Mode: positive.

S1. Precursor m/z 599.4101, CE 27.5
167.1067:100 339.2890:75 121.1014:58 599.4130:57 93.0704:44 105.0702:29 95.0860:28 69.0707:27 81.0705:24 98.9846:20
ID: Fragments: 339.2890 C21H39O3+, 167.1067 C10H15O2+. The ion is C40H55O4+.

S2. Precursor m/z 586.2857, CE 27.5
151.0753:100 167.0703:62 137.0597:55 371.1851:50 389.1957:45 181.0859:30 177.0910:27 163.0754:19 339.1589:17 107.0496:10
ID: Peaks explained: 167.0703 C9H11O3+, 151.0753 C9H11O2+. Ion C28H44NO12+, likely [M+NH4]+ of C28H40O12; structure open.

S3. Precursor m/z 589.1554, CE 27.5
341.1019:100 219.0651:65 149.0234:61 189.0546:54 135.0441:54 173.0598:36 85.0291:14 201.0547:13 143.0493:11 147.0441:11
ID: Assigned ions: 341.1019 C19H17O6+, 219.0651 C12H11O4+, 149.0234 C8H5O3+. Ion C28H29O14+, likely [M+H]+ of C28H28O14; structure open.

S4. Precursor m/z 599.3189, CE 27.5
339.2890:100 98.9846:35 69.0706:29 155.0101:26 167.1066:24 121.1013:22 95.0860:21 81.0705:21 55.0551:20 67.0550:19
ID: Fragments: 339.2890 C21H39O3+, 98.9846 H4O4P+, 69.0706 C5H9+. [M+H]+ of LPI 18:1, C27H51O12P.

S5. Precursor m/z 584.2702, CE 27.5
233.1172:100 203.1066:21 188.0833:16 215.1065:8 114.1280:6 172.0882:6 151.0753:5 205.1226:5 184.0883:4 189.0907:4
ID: Fragments: 233.1172 C14H17O3+, 215.1065 C14H15O2+, 203.1066 C13H15O2+. The ion is C28H42NO12+.

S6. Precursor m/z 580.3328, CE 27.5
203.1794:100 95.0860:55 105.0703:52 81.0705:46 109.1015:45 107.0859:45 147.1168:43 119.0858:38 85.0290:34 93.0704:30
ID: Main product ions: 203.1794 C15H23+, 105.0703 C8H9+, 95.0860 C7H11+. Ion C27H50NO12+, likely [M+NH4]+ of C27H46O12; structure open.

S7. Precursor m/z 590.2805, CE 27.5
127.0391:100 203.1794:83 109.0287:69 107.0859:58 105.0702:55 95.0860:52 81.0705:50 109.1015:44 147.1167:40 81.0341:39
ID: Fragment formulas: 203.1794 C15H23+, 127.0391 C6H7O3+, 109.0287 C6H5O2+, 107.0859 C8H11+. Ion C27H44NO13+, likely [M+NH4]+ of C27H40O13; structure open.

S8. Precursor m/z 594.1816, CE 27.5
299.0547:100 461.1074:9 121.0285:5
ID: Fragments: 461.1074 C22H21O11+, 299.0547 C16H11O6+, 121.0285 C7H5O2+. The ion is C27H32NO14+.

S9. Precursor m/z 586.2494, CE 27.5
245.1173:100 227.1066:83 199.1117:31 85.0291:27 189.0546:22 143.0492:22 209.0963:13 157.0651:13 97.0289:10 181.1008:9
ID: Peaks explained: 245.1173 C15H17O3+, 227.1066 C15H15O2+, 199.1117 C14H15O+, 85.0291 C4H5O2+. Ion C27H40NO13+, likely [M+NH4]+ of C27H36O13; structure open.

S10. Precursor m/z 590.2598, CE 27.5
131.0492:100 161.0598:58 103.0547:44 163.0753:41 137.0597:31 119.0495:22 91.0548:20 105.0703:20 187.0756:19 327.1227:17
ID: Assigned ions: 161.0598 C10H9O2+, 131.0492 C9H7O+. Ion C30H40NO11+, likely [M+NH4]+ of C30H36O11; structure open.
Structure candidates for C30H36O11 [M+NH4]+, most likely first: 12% COc1cc(C(O)C(CO)Oc2ccc(C(O)C(CO)Oc3ccc(C=CCO)cc3OC)cc2OC)ccc1O (in silico); 88% other

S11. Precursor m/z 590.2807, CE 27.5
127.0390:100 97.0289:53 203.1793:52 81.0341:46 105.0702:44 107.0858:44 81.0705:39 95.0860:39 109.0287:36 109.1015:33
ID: Assigned ions: 203.1793 C15H23+, 127.0390 C6H7O3+, 97.0289 C5H5O2+, 81.0341 C5H5O+. Ion C27H44NO13+, likely [M+NH4]+ of C27H40O13; structure open.

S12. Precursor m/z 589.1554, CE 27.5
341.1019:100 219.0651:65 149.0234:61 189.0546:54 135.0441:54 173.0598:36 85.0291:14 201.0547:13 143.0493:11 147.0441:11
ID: Main product ions: 341.1019 C19H17O6+, 219.0651 C12H11O4+. Ion C28H29O14+, likely [M+H]+ of C28H28O14; structure open.

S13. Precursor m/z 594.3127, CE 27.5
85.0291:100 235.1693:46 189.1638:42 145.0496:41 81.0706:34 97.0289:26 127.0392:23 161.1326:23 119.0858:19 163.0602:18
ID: Peaks explained: 235.1693 C15H23O2+, 189.1638 C14H21+, 145.0496 C6H9O4+, 97.0289 C5H5O2+, 85.0291 C4H5O2+, 81.0706 C6H9+. Ion C27H48NO13+, likely [M+NH4]+ of C27H44O13; structure open.

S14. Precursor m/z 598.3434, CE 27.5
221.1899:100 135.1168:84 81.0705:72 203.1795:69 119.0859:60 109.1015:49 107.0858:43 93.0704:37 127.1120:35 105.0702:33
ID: Assigned ions: 221.1899 C15H25O+, 203.1795 C15H23+, 135.1168 C10H15+, 119.0859 C9H11+, 109.1015 C8H13+, 81.0705 C6H9+. Ion C27H52NO13+, likely [M+NH4]+ of C27H48O13; structure open.

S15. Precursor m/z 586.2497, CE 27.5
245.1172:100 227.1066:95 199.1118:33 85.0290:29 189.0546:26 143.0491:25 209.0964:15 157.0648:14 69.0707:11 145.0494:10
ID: Fragment formulas: 245.1172 C15H17O3+, 227.1066 C15H15O2+, 199.1118 C14H15O+, 85.0290 C4H5O2+. Ion C27H40NO13+, likely [M+NH4]+ of C27H36O13; structure open.

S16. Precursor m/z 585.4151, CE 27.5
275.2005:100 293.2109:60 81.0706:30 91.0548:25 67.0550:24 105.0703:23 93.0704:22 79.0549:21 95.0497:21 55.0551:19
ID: Main product ions: 293.2109 C18H29O3+, 275.2005 C18H27O2+, 81.0706 C6H9+. The ion is C36H57O6+.

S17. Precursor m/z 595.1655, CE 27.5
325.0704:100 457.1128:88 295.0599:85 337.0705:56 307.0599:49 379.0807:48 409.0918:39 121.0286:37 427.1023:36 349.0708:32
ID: Assigned ions: 457.1128 C23H21O10+, 337.0705 C19H13O6+, 325.0704 C18H13O6+, 307.0599 C18H11O5+, 295.0599 C17H11O5+, 121.0286 C7H5O2+. [M+H]+ of Vicenin 2 (C27H30O15); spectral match. O=c1cc(-c2ccc(O)cc2)oc2c(C3OC(CO)C(O)C(O)C3O)c(O)c(C3OC(CO)C(O)C(O)C3O)c(O)c12.

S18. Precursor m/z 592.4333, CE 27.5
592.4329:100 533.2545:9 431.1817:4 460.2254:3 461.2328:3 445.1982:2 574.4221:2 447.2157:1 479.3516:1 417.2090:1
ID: No annotation.

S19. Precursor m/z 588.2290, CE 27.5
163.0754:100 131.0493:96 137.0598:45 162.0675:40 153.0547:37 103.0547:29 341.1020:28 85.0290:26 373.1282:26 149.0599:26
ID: Assigned ions: 163.0754 C10H11O2+, 153.0547 C8H9O3+, 137.0598 C8H9O2+, 131.0493 C9H7O+. Ion C26H38NO14+, likely [M+NH4]+ of C26H34O14; structure open.

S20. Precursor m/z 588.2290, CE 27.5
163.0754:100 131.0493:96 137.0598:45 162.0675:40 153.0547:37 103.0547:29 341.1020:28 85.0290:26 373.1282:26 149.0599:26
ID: Ion C26H38NO14+, likely [M+NH4]+ of C26H34O14; structure open.

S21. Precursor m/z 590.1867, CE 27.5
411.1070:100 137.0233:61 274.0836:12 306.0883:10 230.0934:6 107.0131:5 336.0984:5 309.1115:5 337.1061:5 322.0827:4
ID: Not annotated.

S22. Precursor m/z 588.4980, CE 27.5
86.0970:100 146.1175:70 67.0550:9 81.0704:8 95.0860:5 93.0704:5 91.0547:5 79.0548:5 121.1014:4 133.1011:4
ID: Fragments: 146.1175 C7H16NO2+, 95.0860 C7H11+, 93.0704 C7H9+, 86.0970 C5H12N+, 81.0704 C6H9+, 67.0550 C5H7+. Formula C37H65NO4 ([M+H]+), rings plus double bonds: 6. No structure assigned.

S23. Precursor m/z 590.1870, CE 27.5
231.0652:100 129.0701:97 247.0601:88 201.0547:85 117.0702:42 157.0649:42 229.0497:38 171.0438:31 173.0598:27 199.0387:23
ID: Fragment formulas: 247.0601 C13H11O5+, 231.0652 C13H11O4+, 129.0701 C10H9+. Ion C28H32NO13+, likely [M+NH4]+ of C28H28O13; structure open.
Structure candidates for C28H28O13 [M+NH4]+, most likely first: 13% CC(=O)OCC1OC(OCC2=C(C(c3ccc4c(c3)OCO4)c3ccc4c(c3)OCO4)C(=O)OC2)C(O)C(O)C1O (in silico); 87% other

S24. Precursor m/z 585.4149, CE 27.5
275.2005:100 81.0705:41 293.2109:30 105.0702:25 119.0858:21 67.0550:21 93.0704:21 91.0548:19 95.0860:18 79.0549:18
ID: Assigned ions: 293.2109 C18H29O3+, 275.2005 C18H27O2+, 119.0858 C9H11+, 105.0702 C8H9+, 81.0705 C6H9+, 67.0550 C5H7+. The ion is C36H57O6+.

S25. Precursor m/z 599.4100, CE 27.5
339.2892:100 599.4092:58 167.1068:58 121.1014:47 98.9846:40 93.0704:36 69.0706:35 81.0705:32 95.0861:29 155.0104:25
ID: Main product ions: 339.2892 C21H39O3+, 167.1068 C10H15O2+, 121.1014 C9H13+, 93.0704 C7H9+, 81.0705 C6H9+, 69.0706 C5H9+. The ion is C40H55O4+. Class: Prenol lipids.

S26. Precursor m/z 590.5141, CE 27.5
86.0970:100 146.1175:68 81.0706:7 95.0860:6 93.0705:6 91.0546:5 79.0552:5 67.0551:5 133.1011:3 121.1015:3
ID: Ion formula probably C37H68NO4+.

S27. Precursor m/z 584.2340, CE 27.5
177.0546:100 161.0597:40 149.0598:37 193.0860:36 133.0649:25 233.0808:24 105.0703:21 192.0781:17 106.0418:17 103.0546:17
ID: Main product ions: 177.0546 C10H9O3+, 161.0597 C10H9O2+, 149.0598 C9H9O2+. Ion C27H38NO13+, likely [M+NH4]+ of C27H34O13; structure open.
Structure candidates for C27H34O13 [M+NH4]+, most likely first: 15% COc1cc(C=CCO)cc2c1OC(CO)C(c1cc(OC)c(OC3OC(CO)C(O)C(O)C3O)c(OC)c1)O2 (in silico); 85% other

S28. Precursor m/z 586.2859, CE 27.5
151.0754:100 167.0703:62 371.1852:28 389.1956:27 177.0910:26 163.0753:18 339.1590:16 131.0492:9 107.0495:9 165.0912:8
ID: Fragments: 389.1956 C22H29O6+, 167.0703 C9H11O3+, 151.0754 C9H11O2+. Ion C28H44NO12+, likely [M+NH4]+ of C28H40O12; structure open.

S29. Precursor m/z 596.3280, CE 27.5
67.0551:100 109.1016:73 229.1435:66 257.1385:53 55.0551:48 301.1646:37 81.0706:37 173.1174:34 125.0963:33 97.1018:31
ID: Main product ions: 301.1646 C15H25O6+, 257.1385 C13H21O5+, 229.1435 C12H21O4+, 109.1016 C8H13+, 67.0551 C5H7+, 55.0551 C4H7+. Ion C27H50NO13+, likely [M+NH4]+ of C27H46O13; structure open.

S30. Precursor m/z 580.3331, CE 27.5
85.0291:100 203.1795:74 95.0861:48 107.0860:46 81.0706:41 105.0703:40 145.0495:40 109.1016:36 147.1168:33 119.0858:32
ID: Assigned ions: 203.1795 C15H23+, 95.0861 C7H11+, 85.0291 C4H5O2+. Ion C27H50NO12+, likely [M+NH4]+ of C27H46O12; structure open.

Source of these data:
Study organism: Rostellularia procumbens
Acquired on: Q Exactive
Project: Reference metabolome of Rostellularia procumbens, several tissues, redundant spectra removed
